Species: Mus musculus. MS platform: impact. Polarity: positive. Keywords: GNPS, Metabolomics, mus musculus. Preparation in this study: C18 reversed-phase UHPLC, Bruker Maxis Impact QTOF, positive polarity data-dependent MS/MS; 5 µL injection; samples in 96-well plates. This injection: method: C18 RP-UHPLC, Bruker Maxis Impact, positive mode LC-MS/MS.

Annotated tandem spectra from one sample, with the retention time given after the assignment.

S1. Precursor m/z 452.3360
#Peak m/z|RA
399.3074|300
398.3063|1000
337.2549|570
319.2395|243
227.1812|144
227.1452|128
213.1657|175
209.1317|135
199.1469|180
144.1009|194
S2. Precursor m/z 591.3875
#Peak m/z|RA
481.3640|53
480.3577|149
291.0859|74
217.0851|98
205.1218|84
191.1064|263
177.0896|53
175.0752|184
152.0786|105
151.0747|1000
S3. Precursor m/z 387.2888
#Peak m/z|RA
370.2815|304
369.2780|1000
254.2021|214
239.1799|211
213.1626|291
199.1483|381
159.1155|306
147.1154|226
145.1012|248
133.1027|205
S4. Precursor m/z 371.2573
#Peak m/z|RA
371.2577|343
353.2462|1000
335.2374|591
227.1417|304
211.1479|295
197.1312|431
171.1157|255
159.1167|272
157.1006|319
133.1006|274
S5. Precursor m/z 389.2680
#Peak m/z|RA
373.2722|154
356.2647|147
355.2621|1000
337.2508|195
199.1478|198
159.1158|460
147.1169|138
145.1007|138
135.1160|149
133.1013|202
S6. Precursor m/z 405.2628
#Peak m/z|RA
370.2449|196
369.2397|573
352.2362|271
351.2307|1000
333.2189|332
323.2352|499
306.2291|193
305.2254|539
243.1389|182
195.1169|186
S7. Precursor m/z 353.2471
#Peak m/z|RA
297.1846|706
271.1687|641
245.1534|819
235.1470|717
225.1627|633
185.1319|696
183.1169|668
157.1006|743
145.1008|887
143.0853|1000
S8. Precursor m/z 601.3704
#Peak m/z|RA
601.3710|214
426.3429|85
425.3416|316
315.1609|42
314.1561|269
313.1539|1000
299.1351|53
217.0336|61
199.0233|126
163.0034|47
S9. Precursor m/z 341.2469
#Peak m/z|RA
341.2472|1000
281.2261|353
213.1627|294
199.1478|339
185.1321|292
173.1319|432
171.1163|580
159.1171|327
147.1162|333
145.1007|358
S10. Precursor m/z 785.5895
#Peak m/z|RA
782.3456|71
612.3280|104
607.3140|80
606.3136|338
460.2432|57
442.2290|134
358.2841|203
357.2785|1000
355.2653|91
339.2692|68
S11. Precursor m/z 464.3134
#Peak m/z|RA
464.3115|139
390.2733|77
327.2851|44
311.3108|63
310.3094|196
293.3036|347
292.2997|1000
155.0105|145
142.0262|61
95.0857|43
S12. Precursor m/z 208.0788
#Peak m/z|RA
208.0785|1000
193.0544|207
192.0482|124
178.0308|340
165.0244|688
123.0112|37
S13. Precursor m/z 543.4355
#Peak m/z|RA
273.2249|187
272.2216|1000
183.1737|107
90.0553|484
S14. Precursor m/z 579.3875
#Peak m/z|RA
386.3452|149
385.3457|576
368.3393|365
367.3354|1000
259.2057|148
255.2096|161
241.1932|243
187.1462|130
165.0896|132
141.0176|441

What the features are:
S1 (452.3360): Peaks explained: 398.3063 C26H40NO2+, 319.2395 C24H31+. Likely formula C26H45NO5 ([M+H]+, ion C26H46NO5+). Class: Steroids and steroid derivatives. (p = 0.96). Elutes at 282 s.
S2 (591.3875): Ion formula C34H55O8+; adduct and structure open. Class: Prenol lipids. Elutes at 433 s.
S3 (387.2888): Assigned ions: 369.2780 C25H37O2+, 199.1483 C15H19+. Best structure, with high confidence: Cholic Acid, Methyl Ester, COC(=O)CCC(C)C1CCC2C3C(O)CC4CC(O)CCC4(C)C3CC(O)C12C (C25H42O5, [M+H-2H2O]+). Class: Steroids and steroid derivatives. (p = 0.91). Elutes at 358 s.
Candidates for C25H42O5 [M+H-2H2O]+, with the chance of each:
  Cholic Acid, Methyl Ester, COC(=O)CCC(C)C1CCC2C3C(O)CC4CC(O)CCC4(C)C3CC(O)C12C, p=0.91
  other, p=0.09
S4 (371.2573): Fragments: 353.2462 C24H33O2+, 335.2374 C24H31O+. Ion formula C24H35O3+; adduct and structure open. Class: Steroids and steroid derivatives. May be an in-source fragment. (p = 1.00). Elutes at 294 s.
S5 (389.2680): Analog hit: 3a,4b,7a-trihydroxy-5b-cholanoic acid | CC(CCC(=O)O)C1CCC2C3C(O)CC4C(O)C(O)CCC4(C)C3CCC12C | [M+H-H2O]+ | delta -2.0157 | -H2. (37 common, 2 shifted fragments) That gives C24H37O4+. The link is tentative. Elutes at 296 s.
S6 (405.2628): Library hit: 3a-7,12-diketo-cholanic-acid; C24H36O5; [M+H]+; CC(CCC(=O)O)C1CCC2C3C(=O)CC4CC(O)CCC4(C)C3CC(=O)C12C. Class: Lipids and lipid-like molecules > Steroids and steroid derivatives. Elutes at 279 s.
S7 (353.2471): Ion formula C24H33O2+; adduct and structure open. May be an in-source fragment. Elutes at 294 s.
S8 (601.3704): Ion formula C33H54NaO8+; adduct and structure open. Class: Steroids and steroid derivatives. This ion alone may not settle the call. Elutes at 407 s.
S9 (341.2469): Fragment formulas: 281.2261 C21H29+, 199.1478 C15H19+, 173.1319 C13H17+, 171.1163 C13H15+, 147.1162 C11H15+, 145.1007 C11H13+. Ion formula C23H33O2+; adduct and structure open. Class: Steroids and steroid derivatives. (p = 1.00). Elutes at 291 s.
S10 (785.5895): Peaks explained: 357.2785 C24H37O2+, 339.2692 C24H35O+. Ion formula C48H81O8+; adduct and structure open. Class: Steroids and steroid derivatives. (p = 1.00). Elutes at 362 s.
Candidates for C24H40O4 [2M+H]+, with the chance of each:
  Deoxycholic acid, CC(CCC(=O)O)C1CCC2C3CCC4CC(O)CCC4(C)C3CC(O)C12C, p=0.30
  ChenoDeoxyCholic acid, CC(CCC(=O)O)C1CCC2C3C(O)CC4CC(O)CCC4(C)C3CCC12C, p=0.19
  CC(CCC(=O)O)C1CCC2C3CCC4CC(O)CCC4(C)C3C(O)CC12C, p=0.08
  Isodeoxycholic acid, CC(CCC(=O)O)C1CCC2C3C(O)CC4CCCCC4(C)C3CC(O)C12C, p=0.07
  Hyodeoxycholic acid, CC(CCC(=O)O)C1CCC2C3CC(O)C4CC(O)CCC4(C)C3CCC12C, p=0.06
  other, p=0.30
S11 (464.3134): Likely formula C23H46NO6P ([M+H]+, ion C23H47NO6P+). Class: Glycerophospholipids. Elutes at 407 s.
Candidates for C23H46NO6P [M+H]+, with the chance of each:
  CCCCCC=CCC=CCCCCCCCCNCCOP(=O)(O)OCC(O)CO (in silico), p=0.14
  other, p=0.86
S12 (208.0788): Main product ions: 192.0482 C10H10NOS+, 178.0308 C9H8NOS+. Likely formula C11H13NOS ([M+H]+, ion C11H14NOS+). (p = 0.95). Elutes at 308 s.
S13 (543.4355): Ion formula C30H59N2O6+; adduct and structure open. Class: Carboxylic acids and derivatives. Elutes at 383 s.
S14 (579.3875): Fragment formulas: 385.3457 C27H45O+, 367.3354 C27H43+, 259.2057 C18H27O+, 255.2096 C19H27+, 241.1932 C18H25+, 141.0176 C6H5O4+. Ion formula C33H55O8+; adduct and structure open. Class: Steroids and steroid derivatives. (p = 0.99). Elutes at 407 s.
